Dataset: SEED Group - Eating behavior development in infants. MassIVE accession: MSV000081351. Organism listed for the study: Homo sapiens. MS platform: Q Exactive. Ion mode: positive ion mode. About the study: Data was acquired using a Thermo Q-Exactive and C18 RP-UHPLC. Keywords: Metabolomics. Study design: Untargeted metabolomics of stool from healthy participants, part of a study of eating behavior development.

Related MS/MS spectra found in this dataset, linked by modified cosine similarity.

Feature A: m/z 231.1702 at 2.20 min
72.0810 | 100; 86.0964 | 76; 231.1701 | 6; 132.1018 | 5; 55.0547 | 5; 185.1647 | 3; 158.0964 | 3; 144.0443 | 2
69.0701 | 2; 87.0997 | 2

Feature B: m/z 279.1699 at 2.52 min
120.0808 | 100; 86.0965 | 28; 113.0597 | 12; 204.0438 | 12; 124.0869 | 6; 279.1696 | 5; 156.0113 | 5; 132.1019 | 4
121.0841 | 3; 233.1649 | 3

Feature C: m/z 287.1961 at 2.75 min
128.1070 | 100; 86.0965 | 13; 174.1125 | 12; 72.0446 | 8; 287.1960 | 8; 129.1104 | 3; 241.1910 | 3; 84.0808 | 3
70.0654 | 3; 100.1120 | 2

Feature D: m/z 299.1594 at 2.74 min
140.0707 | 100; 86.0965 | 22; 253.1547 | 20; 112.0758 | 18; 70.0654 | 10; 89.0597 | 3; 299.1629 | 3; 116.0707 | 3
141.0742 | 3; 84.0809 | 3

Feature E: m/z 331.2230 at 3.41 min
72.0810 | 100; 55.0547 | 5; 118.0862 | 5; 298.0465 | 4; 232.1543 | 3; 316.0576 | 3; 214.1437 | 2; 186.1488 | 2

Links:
C = A +C3H4O (56.0259)
B = A +C4 (47.9997)
D = A +C3O2 (67.9892)
E = A +C5H8O2 (100.0528)

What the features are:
A: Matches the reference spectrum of ValylIsoleucine. Formula C11H22N2O3, ion [M+H]+, structure CCC(C)C(NC(=O)C(N)C(C)C)C(=O)O. No standard was run, so an isomer is possible.
C: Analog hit: ValylIsoleucine | CCC(C)C(NC(=O)C(N)C(C)C)C(=O)O | [M+H]+ | delta +56.0262 | +C3H4O. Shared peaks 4, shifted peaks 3. Formula C14H26N2O4, [M+H]+. The link is tentative.
B: C15H22N2O3, [M+H]+: H-Phe-Leu-OH or an isomer (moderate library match). CC(C)CC(NC(=O)C(N)Cc1ccccc1)C(=O)O Could also be Phenylalanylisoleucine (CCC(C)C(NC(=O)C(N)Cc1ccccc1)C(=O)O).
D: Likely formula C14H22N2O5 ([M+H]+, ion C14H23N2O5+).
E: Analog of Val-Glu (CC(C)C(N)C(=O)NC(CCC(=O)O)C(=O)O); mass difference +84.0939, +C6H12. (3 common, 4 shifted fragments) Likely C16H30N2O5, observed as [M+H]+. Treat the relationship as a lead only.
